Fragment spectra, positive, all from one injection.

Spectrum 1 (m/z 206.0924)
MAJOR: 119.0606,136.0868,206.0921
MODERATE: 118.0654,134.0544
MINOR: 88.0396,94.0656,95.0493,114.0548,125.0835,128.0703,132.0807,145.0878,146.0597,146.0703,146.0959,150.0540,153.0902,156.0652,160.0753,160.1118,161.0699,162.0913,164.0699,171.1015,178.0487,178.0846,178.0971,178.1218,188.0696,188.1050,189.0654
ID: The ion is C10H12N3O2+. Estimated probability 0.99. RT = 113 s.
Peak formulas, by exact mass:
94.0656: C6H8N+ loss of C4H4N2O2
118.0654: C8H8N+ loss of C2H4N2O2
119.0606: C7H7N2+ loss of C3H5NO2
136.0868: C7H10N3+ loss of C3H2O2
164.0699: C9H10NO2+ loss of CH2N2
178.0971: C9H12N3O+ loss of CO
189.0654: C10H9N2O2+ loss of NH3
206.0921: precursor

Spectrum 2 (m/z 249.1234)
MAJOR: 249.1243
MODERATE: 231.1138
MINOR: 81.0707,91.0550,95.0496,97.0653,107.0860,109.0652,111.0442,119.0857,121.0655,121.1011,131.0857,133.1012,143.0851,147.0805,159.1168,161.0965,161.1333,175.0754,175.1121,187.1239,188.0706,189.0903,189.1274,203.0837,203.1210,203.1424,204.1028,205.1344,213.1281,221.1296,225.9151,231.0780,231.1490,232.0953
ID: The ion is C13H17N2O3+. Estimated probability 0.99. RT = 113 s.
Peak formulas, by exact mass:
81.0707: C6H9+ loss of C7H8N2O3
91.0550: C7H7+ loss of C6H10N2O3
95.0496: C6H7O+ loss of C7H10N2O2
97.0653: C6H9O+ loss of C7H8N2O2
107.0860: C8H11+ loss of C5H6N2O3
109.0652: C7H9O+ loss of C6H8N2O2
111.0442: C6H7O2+ loss of C7H10N2O
119.0857: C9H11+ loss of C4H6N2O3
121.0655: C8H9O+ loss of C5H8N2O2
131.0857: C10H11+ loss of C3H6N2O3
143.0851: C11H11+ loss of C2H6N2O3
147.0805: C10H11O+ loss of C3H6N2O2
159.1168: C12H15+ loss of CH2N2O3
161.1333: C12H17+ loss of CN2O3
175.0754: C11H11O2+ loss of C2H6N2O
175.1121: C12H15O+ loss of CH2N2O2
187.1239: C12H15N2+ loss of CH2O3
188.0706: C11H10NO2+ loss of C2H7NO
189.0903: C12H13O2+ loss of CH4N2O
204.1028: C12H14NO2+ loss of CH3NO
205.1344: C12H17N2O+ loss of CO2
231.1138: C13H15N2O2+ loss of H2O
249.1243: precursor

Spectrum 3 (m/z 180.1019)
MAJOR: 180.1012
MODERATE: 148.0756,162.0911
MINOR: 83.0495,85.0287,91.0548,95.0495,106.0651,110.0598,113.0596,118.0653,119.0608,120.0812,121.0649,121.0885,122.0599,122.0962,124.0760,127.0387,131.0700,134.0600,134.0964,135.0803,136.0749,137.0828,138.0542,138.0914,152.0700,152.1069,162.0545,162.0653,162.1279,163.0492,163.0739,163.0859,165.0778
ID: The ion is C10H14NO2+. Estimated probability 1.00. RT = 106 s.
Peak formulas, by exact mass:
83.0495: C5H7O+ loss of C5H7NO
85.0287: C4H5O2+ loss of C6H9N
91.0548: C7H7+ loss of C3H7NO2
95.0495: C6H7O+ loss of C4H7NO
106.0651: C7H8N+ loss of C3H6O2
110.0598: C6H8NO+ loss of C4H6O
113.0596: C6H9O2+ loss of C4H5N
120.0812: C8H10N+ loss of C2H4O2
121.0649: C8H9O+ loss of C2H5NO
122.0599: C7H8NO+ loss of C3H6O
122.0962: C8H12N+ loss of C2H2O2
124.0760: C7H10NO+ loss of C3H4O
134.0600: C8H8NO+ loss of C2H6O
134.0964: C9H12N+ loss of CH2O2
136.0749: C8H10NO+ loss of C2H4O
138.0542: C7H8NO2+ loss of C3H6
138.0914: C8H12NO+ loss of C2H2O
148.0756: C9H10NO+ loss of CH4O
152.0700: C8H10NO2+ loss of C2H4
152.1069: C9H14NO+ loss of CO
162.0911: C10H12NO+ loss of H2O
180.1012: precursor

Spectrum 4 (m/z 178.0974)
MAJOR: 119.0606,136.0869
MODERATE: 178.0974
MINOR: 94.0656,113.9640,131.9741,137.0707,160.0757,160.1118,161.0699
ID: Likely formula C9H11N3O ([M+H]+, ion C9H12N3O+). Estimated probability 0.93. RT = 121 s.
Peak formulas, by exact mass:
94.0656: C6H8N+ loss of C3H4N2O
119.0606: C7H7N2+ loss of C2H5NO
136.0869: C7H10N3+ loss of C2H2O
178.0974: precursor

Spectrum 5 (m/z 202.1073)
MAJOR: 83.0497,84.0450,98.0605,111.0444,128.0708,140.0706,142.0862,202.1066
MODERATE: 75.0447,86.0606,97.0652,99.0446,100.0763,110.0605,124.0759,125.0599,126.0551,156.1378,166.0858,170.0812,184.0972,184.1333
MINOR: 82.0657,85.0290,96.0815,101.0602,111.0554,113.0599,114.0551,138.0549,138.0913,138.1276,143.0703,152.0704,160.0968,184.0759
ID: The ion is C9H16NO4+. Estimated probability 1.00. RT = 122 s.
Peak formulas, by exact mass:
75.0447: C3H7O2+ loss of C6H9NO2
82.0657: C5H8N+ loss of C4H8O4
83.0497: C5H7O+ loss of C4H9NO3
84.0450: C4H6NO+ loss of C5H10O3
85.0290: C4H5O2+ loss of C5H11NO2
86.0606: C4H8NO+ loss of C5H8O3
96.0815: C6H10N+ loss of C3H6O4
97.0652: C6H9O+ loss of C3H7NO3
98.0605: C5H8NO+ loss of C4H8O3
99.0446: C5H7O2+ loss of C4H9NO2
100.0763: C5H10NO+ loss of C4H6O3
101.0602: C5H9O2+ loss of C4H7NO2
110.0605: C6H8NO+ loss of C3H8O3
111.0444: C6H7O2+ loss of C3H9NO2
113.0599: C6H9O2+ loss of C3H7NO2
114.0551: C5H8NO2+ loss of C4H8O2
124.0759: C7H10NO+ loss of C2H6O3
125.0599: C7H9O2+ loss of C2H7NO2
126.0551: C6H8NO2+ loss of C3H8O2
128.0708: C6H10NO2+ loss of C3H6O2
138.0549: C7H8NO2+ loss of C2H8O2
138.0913: C8H12NO+ loss of CH2O2 + H2O
140.0706: C7H10NO2+ loss of C2H6O2
142.0862: C7H12NO2+ loss of C2H4O2
143.0703: C7H11O3+ loss of C2H5NO
152.0704: C8H10NO2+ loss of CH6O2
160.0968: C7H14NO3+ loss of C2H2O
166.0858: C9H12NO2+ loss of 2 H2O
170.0812: C8H12NO3+ loss of CH4O
184.0972: C9H14NO3+ loss of H2O
202.1066: precursor

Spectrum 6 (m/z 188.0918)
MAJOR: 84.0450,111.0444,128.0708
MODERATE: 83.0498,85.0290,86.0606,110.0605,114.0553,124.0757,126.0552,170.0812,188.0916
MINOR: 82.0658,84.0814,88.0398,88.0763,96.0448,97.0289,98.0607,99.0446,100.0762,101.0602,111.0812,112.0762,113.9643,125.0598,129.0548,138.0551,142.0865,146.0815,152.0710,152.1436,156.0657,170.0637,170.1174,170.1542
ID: The ion is C8H14NO4+. Class: Organooxygen compounds. Estimated probability 1.00. RT = 105 s.
Peak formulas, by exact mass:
82.0658: C5H8N+ loss of C3H6O4
83.0498: C5H7O+ loss of C3H7NO3
84.0450: C4H6NO+ loss of C4H8O3
84.0814: C5H10N+ loss of C3H4O4
85.0290: C4H5O2+ loss of C4H9NO2
86.0606: C4H8NO+ loss of C4H6O3
96.0448: C5H6NO+ loss of C3H8O3
97.0289: C5H5O2+ loss of C3H9NO2
98.0607: C5H8NO+ loss of C3H6O3
99.0446: C5H7O2+ loss of C3H7NO2
100.0762: C5H10NO+ loss of C3H4O3
101.0602: C5H9O2+ loss of C3H5NO2
110.0605: C6H8NO+ loss of C2H6O3
111.0444: C6H7O2+ loss of C2H7NO2
112.0762: C6H10NO+ loss of C2H4O3
114.0553: C5H8NO2+ loss of C3H6O2
124.0757: C7H10NO+ loss of CH2O2 + H2O
126.0552: C6H8NO2+ loss of C2H6O2
128.0708: C6H10NO2+ loss of C2H4O2
129.0548: C6H9O3+ loss of C2H5NO
138.0551: C7H8NO2+ loss of CH6O2
142.0865: C7H12NO2+ loss of CH2O2
146.0815: C6H12NO3+ loss of C2H2O
152.0710: C8H10NO2+ loss of 2 H2O
156.0657: C7H10NO3+ loss of CH4O
170.0812: C8H12NO3+ loss of H2O
188.0916: precursor

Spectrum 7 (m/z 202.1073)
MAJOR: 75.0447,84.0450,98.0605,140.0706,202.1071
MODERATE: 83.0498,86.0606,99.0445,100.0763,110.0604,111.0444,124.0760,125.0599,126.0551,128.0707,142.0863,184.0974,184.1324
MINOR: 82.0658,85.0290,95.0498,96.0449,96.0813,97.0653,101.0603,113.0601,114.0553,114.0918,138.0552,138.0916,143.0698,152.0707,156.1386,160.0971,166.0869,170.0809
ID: The ion is C9H16NO4+. Estimated probability 1.00. RT = 101 s.
Peak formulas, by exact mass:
75.0447: C3H7O2+ loss of C6H9NO2
82.0658: C5H8N+ loss of C4H8O4
83.0498: C5H7O+ loss of C4H9NO3
84.0450: C4H6NO+ loss of C5H10O3
85.0290: C4H5O2+ loss of C5H11NO2
86.0606: C4H8NO+ loss of C5H8O3
95.0498: C6H7O+ loss of C3H9NO3
96.0449: C5H6NO+ loss of C4H10O3
96.0813: C6H10N+ loss of C3H6O4
97.0653: C6H9O+ loss of C3H7NO3
98.0605: C5H8NO+ loss of C4H8O3
99.0445: C5H7O2+ loss of C4H9NO2
100.0763: C5H10NO+ loss of C4H6O3
101.0603: C5H9O2+ loss of C4H7NO2
110.0604: C6H8NO+ loss of C3H8O3
111.0444: C6H7O2+ loss of C3H9NO2
113.0601: C6H9O2+ loss of C3H7NO2
114.0553: C5H8NO2+ loss of C4H8O2
114.0918: C6H12NO+ loss of C3H4O3
124.0760: C7H10NO+ loss of C2H6O3
125.0599: C7H9O2+ loss of C2H7NO2
126.0551: C6H8NO2+ loss of C3H8O2
128.0707: C6H10NO2+ loss of C3H6O2
138.0552: C7H8NO2+ loss of C2H8O2
138.0916: C8H12NO+ loss of CH2O2 + H2O
140.0706: C7H10NO2+ loss of C2H6O2
142.0863: C7H12NO2+ loss of C2H4O2
143.0698: C7H11O3+ loss of C2H5NO
152.0707: C8H10NO2+ loss of CH6O2
160.0971: C7H14NO3+ loss of C2H2O
166.0869: C9H12NO2+ loss of 2 H2O
170.0809: C8H12NO3+ loss of CH4O
184.0974: C9H14NO3+ loss of H2O
202.1071: precursor

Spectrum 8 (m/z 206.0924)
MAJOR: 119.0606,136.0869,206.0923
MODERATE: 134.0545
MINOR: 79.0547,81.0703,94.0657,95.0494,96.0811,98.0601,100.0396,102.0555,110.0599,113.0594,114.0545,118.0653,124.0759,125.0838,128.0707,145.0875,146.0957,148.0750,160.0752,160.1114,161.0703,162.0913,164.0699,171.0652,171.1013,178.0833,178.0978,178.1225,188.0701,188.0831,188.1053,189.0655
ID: The ion is C10H12N3O2+. Estimated probability 0.99. RT = 107 s.
Peak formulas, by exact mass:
94.0657: C6H8N+ loss of C4H4N2O2
95.0494: C6H7O+ loss of C4H5N3O
114.0545: C5H8NO2+ loss of C5H4N2
118.0653: C8H8N+ loss of C2H4N2O2
119.0606: C7H7N2+ loss of C3H5NO2
136.0869: C7H10N3+ loss of C3H2O2
164.0699: C9H10NO2+ loss of CH2N2
178.0978: C9H12N3O+ loss of CO
189.0655: C10H9N2O2+ loss of NH3
206.0923: precursor

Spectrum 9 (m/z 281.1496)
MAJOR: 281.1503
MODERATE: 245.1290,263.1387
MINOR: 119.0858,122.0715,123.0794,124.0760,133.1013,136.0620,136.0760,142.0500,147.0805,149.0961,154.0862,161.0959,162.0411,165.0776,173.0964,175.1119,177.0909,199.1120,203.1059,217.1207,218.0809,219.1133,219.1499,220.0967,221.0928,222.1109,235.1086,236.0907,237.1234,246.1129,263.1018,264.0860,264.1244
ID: The ion is C14H21N2O4+. Estimated probability 1.00. RT = 117 s.
Peak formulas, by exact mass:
119.0858: C9H11+ loss of C5H10N2O4
124.0760: C7H10NO+ loss of C7H11NO3
136.0760: C8H10NO+ loss of C6H11NO3
142.0500: C6H8NO3+ loss of C8H13NO
147.0805: C10H11O+ loss of C4H10N2O3
154.0862: C8H12NO2+ loss of C6H9NO2
175.1119: C12H15O+ loss of C2H6N2O3
177.0909: C11H13O2+ loss of C3H8N2O2
203.1059: C13H15O2+ loss of CH6N2O2
218.0809: C12H12NO3+ loss of C2H9NO
219.1133: C12H15N2O2+ loss of C2H6O2
219.1499: C13H19N2O+ loss of CH2O3
220.0967: C12H14NO3+ loss of C2H7NO
221.0928: C11H13N2O3+ loss of C3H8O
235.1086: C12H15N2O3+ loss of C2H6O
237.1234: C12H17N2O3+ loss of C2H4O
245.1290: C14H17N2O2+ loss of 2 H2O
246.1129: C14H16NO3+ loss of H2O + NH3
263.1387: C14H19N2O3+ loss of H2O
281.1503: precursor

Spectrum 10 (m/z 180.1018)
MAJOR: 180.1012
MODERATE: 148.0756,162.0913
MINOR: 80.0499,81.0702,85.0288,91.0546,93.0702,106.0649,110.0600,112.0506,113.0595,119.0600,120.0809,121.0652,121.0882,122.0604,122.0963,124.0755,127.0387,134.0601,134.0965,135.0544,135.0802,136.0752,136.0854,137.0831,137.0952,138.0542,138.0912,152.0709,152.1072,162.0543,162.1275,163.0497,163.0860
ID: Likely formula C10H13NO2 ([M+H]+, ion C10H14NO2+). Estimated probability 0.84. RT = 100 s.
Peak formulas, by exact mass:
85.0288: C4H5O2+ loss of C6H9N
91.0546: C7H7+ loss of C3H7NO2
110.0600: C6H8NO+ loss of C4H6O
120.0809: C8H10N+ loss of C2H4O2
121.0652: C8H9O+ loss of C2H5NO
124.0755: C7H10NO+ loss of C3H4O
134.0601: C8H8NO+ loss of C2H6O
134.0965: C9H12N+ loss of CH2O2
136.0752: C8H10NO+ loss of C2H4O
138.0542: C7H8NO2+ loss of C3H6
138.0912: C8H12NO+ loss of C2H2O
148.0756: C9H10NO+ loss of CH4O
152.0709: C8H10NO2+ loss of C2H4
152.1072: C9H14NO+ loss of CO
162.0913: C10H12NO+ loss of H2O
180.1012: precursor

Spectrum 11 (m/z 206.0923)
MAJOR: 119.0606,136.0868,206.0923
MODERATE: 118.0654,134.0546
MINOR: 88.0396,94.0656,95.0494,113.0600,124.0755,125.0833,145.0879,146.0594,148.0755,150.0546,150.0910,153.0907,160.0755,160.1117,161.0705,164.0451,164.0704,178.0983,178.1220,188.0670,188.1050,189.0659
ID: The ion is C10H12N3O2+. Estimated probability 0.99. RT = 120 s.
Peak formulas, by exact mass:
94.0656: C6H8N+ loss of C4H4N2O2
118.0654: C8H8N+ loss of C2H4N2O2
119.0606: C7H7N2+ loss of C3H5NO2
136.0868: C7H10N3+ loss of C3H2O2
164.0704: C9H10NO2+ loss of CH2N2
178.0983: C9H12N3O+ loss of CO
189.0659: C10H9N2O2+ loss of NH3
206.0923: precursor

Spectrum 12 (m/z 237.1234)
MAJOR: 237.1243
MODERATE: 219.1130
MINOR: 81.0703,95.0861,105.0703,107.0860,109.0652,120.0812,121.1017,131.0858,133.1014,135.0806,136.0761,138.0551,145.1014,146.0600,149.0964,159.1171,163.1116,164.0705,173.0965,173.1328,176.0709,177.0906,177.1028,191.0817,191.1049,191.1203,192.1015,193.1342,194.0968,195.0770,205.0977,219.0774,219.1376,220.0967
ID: The ion is C12H17N2O3+. Estimated probability 1.00. RT = 104 s.
Peak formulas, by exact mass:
81.0703: C6H9+ loss of C6H8N2O3
95.0861: C7H11+ loss of C5H6N2O3
105.0703: C8H9+ loss of C4H8N2O3
107.0860: C8H11+ loss of C4H6N2O3
109.0652: C7H9O+ loss of C5H8N2O2
120.0812: C8H10N+ loss of C4H7NO3
131.0858: C10H11+ loss of C2H6N2O3
136.0761: C8H10NO+ loss of C4H7NO2
138.0551: C7H8NO2+ loss of C5H9NO
146.0600: C9H8NO+ loss of C3H9NO2
163.1116: C11H15O+ loss of CH2N2O2
164.0705: C9H10NO2+ loss of C3H7NO
176.0709: C10H10NO2+ loss of C2H7NO
177.0906: C11H13O2+ loss of CH4N2O
177.1028: C10H13N2O+ loss of C2H4O2
191.0817: C10H11N2O2+ loss of C2H6O
192.1015: C11H14NO2+ loss of CH3NO
193.1342: C11H17N2O+ loss of CO2
195.0770: C9H11N2O3+ loss of C3H6
205.0977: C11H13N2O2+ loss of CH4O
219.1130: C12H15N2O2+ loss of H2O
220.0967: C12H14NO3+ loss of NH3
237.1243: precursor

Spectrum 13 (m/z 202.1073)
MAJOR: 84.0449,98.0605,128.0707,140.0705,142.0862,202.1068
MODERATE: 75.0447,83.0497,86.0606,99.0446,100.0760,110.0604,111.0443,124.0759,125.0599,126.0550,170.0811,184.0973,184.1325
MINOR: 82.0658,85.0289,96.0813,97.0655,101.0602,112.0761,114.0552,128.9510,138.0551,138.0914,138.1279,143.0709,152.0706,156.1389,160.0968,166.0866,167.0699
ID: The ion is C9H16NO4+. Estimated probability 1.00. RT = 113 s.
Peak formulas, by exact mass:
75.0447: C3H7O2+ loss of C6H9NO2
82.0658: C5H8N+ loss of C4H8O4
83.0497: C5H7O+ loss of C4H9NO3
84.0449: C4H6NO+ loss of C5H10O3
85.0289: C4H5O2+ loss of C5H11NO2
86.0606: C4H8NO+ loss of C5H8O3
96.0813: C6H10N+ loss of C3H6O4
97.0655: C6H9O+ loss of C3H7NO3
98.0605: C5H8NO+ loss of C4H8O3
99.0446: C5H7O2+ loss of C4H9NO2
100.0760: C5H10NO+ loss of C4H6O3
101.0602: C5H9O2+ loss of C4H7NO2
110.0604: C6H8NO+ loss of C3H8O3
111.0443: C6H7O2+ loss of C3H9NO2
112.0761: C6H10NO+ loss of C3H6O3
114.0552: C5H8NO2+ loss of C4H8O2
124.0759: C7H10NO+ loss of C2H6O3
125.0599: C7H9O2+ loss of C2H7NO2
126.0550: C6H8NO2+ loss of C3H8O2
128.0707: C6H10NO2+ loss of C3H6O2
138.0551: C7H8NO2+ loss of C2H8O2
138.0914: C8H12NO+ loss of CH2O2 + H2O
140.0705: C7H10NO2+ loss of C2H6O2
142.0862: C7H12NO2+ loss of C2H4O2
143.0709: C7H11O3+ loss of C2H5NO
152.0706: C8H10NO2+ loss of CH6O2
160.0968: C7H14NO3+ loss of C2H2O
166.0866: C9H12NO2+ loss of 2 H2O
167.0699: C9H11O3+ loss of H2O + NH3
170.0811: C8H12NO3+ loss of CH4O
184.0973: C9H14NO3+ loss of H2O
202.1068: precursor

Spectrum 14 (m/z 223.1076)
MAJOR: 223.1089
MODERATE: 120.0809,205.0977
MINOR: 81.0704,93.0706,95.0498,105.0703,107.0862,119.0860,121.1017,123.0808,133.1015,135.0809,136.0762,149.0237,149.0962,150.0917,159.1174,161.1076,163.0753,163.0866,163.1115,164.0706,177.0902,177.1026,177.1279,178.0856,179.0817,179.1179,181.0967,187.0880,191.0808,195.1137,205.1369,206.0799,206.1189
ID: Likely formula C11H14N2O3 ([M+H]+, ion C11H15N2O3+). Estimated probability 0.71. RT = 122 s.
Peak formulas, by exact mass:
81.0704: C6H9+ loss of C5H6N2O3
93.0706: C7H9+ loss of C4H6N2O3
95.0498: C6H7O+ loss of C5H8N2O2
105.0703: C8H9+ loss of C3H6N2O3
107.0862: C8H11+ loss of C3H4N2O3
119.0860: C9H11+ loss of C2H4N2O3
120.0809: C8H10N+ loss of C3H5NO3
136.0762: C8H10NO+ loss of C3H5NO2
149.0237: C8H5O3+ loss of C3H10N2
150.0917: C9H12NO+ loss of C2H3NO2
163.0753: C10H11O2+ loss of CH4N2O
163.0866: C9H11N2O+ loss of C2H4O2
164.0706: C9H10NO2+ loss of C2H5NO
177.1026: C10H13N2O+ loss of CH2O2
178.0856: C10H12NO2+ loss of CH3NO
179.0817: C9H11N2O2+ loss of C2H4O
179.1179: C10H15N2O+ loss of CO2
181.0967: C9H13N2O2+ loss of C2H2O
191.0808: C10H11N2O2+ loss of CH4O
195.1137: C10H15N2O2+ loss of CO
205.0977: C11H13N2O2+ loss of H2O
223.1089: precursor

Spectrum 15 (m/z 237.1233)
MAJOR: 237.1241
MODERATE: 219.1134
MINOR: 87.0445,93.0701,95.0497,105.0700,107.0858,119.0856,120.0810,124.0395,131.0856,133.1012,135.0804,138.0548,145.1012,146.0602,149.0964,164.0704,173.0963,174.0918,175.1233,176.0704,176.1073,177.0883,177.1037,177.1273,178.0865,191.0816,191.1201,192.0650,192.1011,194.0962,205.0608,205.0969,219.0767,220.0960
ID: The ion is C12H17N2O3+. Estimated probability 1.00. RT = 118 s.
Peak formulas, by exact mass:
87.0445: C4H7O2+ loss of C8H10N2O
93.0701: C7H9+ loss of C5H8N2O3
95.0497: C6H7O+ loss of C6H10N2O2
105.0700: C8H9+ loss of C4H8N2O3
107.0858: C8H11+ loss of C4H6N2O3
119.0856: C9H11+ loss of C3H6N2O3
120.0810: C8H10N+ loss of C4H7NO3
124.0395: C6H6NO2+ loss of C6H11NO
131.0856: C10H11+ loss of C2H6N2O3
138.0548: C7H8NO2+ loss of C5H9NO
146.0602: C9H8NO+ loss of C3H9NO2
164.0704: C9H10NO2+ loss of C3H7NO
174.0918: C11H12NO+ loss of CH5NO2
175.1233: C11H15N2+ loss of CH2O3
176.0704: C10H10NO2+ loss of C2H7NO
176.1073: C11H14NO+ loss of CH3NO2
178.0865: C10H12NO2+ loss of C2H5NO
191.0816: C10H11N2O2+ loss of C2H6O
192.0650: C10H10NO3+ loss of C2H7N
192.1011: C11H14NO2+ loss of CH3NO
205.0969: C11H13N2O2+ loss of CH4O
219.1134: C12H15N2O2+ loss of H2O
220.0960: C12H14NO3+ loss of NH3
237.1241: precursor

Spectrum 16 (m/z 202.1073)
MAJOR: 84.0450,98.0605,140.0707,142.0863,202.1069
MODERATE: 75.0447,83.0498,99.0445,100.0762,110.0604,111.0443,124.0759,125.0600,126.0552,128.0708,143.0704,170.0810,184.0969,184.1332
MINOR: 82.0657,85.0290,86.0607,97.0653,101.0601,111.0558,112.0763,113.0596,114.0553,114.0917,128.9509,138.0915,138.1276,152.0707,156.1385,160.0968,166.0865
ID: The ion is C9H16NO4+. Estimated probability 1.00. RT = 107 s.
Peak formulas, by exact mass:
75.0447: C3H7O2+ loss of C6H9NO2
82.0657: C5H8N+ loss of C4H8O4
83.0498: C5H7O+ loss of C4H9NO3
84.0450: C4H6NO+ loss of C5H10O3
85.0290: C4H5O2+ loss of C5H11NO2
86.0607: C4H8NO+ loss of C5H8O3
97.0653: C6H9O+ loss of C3H7NO3
98.0605: C5H8NO+ loss of C4H8O3
99.0445: C5H7O2+ loss of C4H9NO2
100.0762: C5H10NO+ loss of C4H6O3
101.0601: C5H9O2+ loss of C4H7NO2
110.0604: C6H8NO+ loss of C3H8O3
111.0443: C6H7O2+ loss of C3H9NO2
112.0763: C6H10NO+ loss of C3H6O3
113.0596: C6H9O2+ loss of C3H7NO2
114.0553: C5H8NO2+ loss of C4H8O2
114.0917: C6H12NO+ loss of C3H4O3
124.0759: C7H10NO+ loss of C2H6O3
125.0600: C7H9O2+ loss of C2H7NO2
126.0552: C6H8NO2+ loss of C3H8O2
128.0708: C6H10NO2+ loss of C3H6O2
138.0915: C8H12NO+ loss of CH2O2 + H2O
140.0707: C7H10NO2+ loss of C2H6O2
142.0863: C7H12NO2+ loss of C2H4O2
143.0704: C7H11O3+ loss of C2H5NO
152.0707: C8H10NO2+ loss of CH6O2
160.0968: C7H14NO3+ loss of C2H2O
166.0865: C9H12NO2+ loss of 2 H2O
170.0810: C8H12NO3+ loss of CH4O
184.0969: C9H14NO3+ loss of H2O
202.1069: precursor

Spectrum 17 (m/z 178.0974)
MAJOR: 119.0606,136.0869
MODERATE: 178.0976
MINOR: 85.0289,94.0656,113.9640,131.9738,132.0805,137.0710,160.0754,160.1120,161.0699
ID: Likely formula C9H11N3O ([M+H]+, ion C9H12N3O+). Estimated probability 0.93. RT = 114 s.
Peak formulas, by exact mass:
94.0656: C6H8N+ loss of C3H4N2O
119.0606: C7H7N2+ loss of C2H5NO
136.0869: C7H10N3+ loss of C2H2O
178.0976: precursor

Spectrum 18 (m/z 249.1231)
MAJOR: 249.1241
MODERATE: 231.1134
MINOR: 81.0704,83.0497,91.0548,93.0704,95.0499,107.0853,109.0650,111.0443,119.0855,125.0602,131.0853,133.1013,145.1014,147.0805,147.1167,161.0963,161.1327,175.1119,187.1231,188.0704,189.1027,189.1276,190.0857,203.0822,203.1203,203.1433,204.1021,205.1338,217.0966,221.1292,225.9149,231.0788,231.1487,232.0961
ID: The ion is C13H17N2O3+. Estimated probability 0.97. RT = 119 s.
Structure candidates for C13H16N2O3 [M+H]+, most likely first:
CC(NCCc1c[nH]c2ccc(O)cc12)C(=O)O 13%
COc1ccc2[nH]cc(CC(=O)OCCN)c2c1 (in silico) 3%
something else 84%
Peak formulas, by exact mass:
81.0704: C6H9+ loss of C7H8N2O3
83.0497: C5H7O+ loss of C8H10N2O2
91.0548: C7H7+ loss of C6H10N2O3
93.0704: C7H9+ loss of C6H8N2O3
95.0499: C6H7O+ loss of C7H10N2O2
107.0853: C8H11+ loss of C5H6N2O3
109.0650: C7H9O+ loss of C6H8N2O2
111.0443: C6H7O2+ loss of C7H10N2O
119.0855: C9H11+ loss of C4H6N2O3
125.0602: C7H9O2+ loss of C6H8N2O
131.0853: C10H11+ loss of C3H6N2O3
147.0805: C10H11O+ loss of C3H6N2O2
147.1167: C11H15+ loss of C2H2N2O3
161.1327: C12H17+ loss of CN2O3
175.1119: C12H15O+ loss of CH2N2O2
187.1231: C12H15N2+ loss of CH2O3
188.0704: C11H10NO2+ loss of C2H7NO
189.1027: C11H13N2O+ loss of C2H4O2
190.0857: C11H12NO2+ loss of C2H5NO
203.0822: C11H11N2O2+ loss of C2H6O
204.1021: C12H14NO2+ loss of CH3NO
205.1338: C12H17N2O+ loss of CO2
217.0966: C12H13N2O2+ loss of CH4O
221.1292: C12H17N2O2+ loss of CO
231.1134: C13H15N2O2+ loss of H2O
232.0961: C13H14NO3+ loss of NH3
249.1241: precursor

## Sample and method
Source given for the study: environmental samples
MS platform: Q Exactive
Preparation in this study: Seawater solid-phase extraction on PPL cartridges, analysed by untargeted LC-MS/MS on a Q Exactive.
Material: coastal sea water DOM
Extract: PPL solid-phase extraction
Data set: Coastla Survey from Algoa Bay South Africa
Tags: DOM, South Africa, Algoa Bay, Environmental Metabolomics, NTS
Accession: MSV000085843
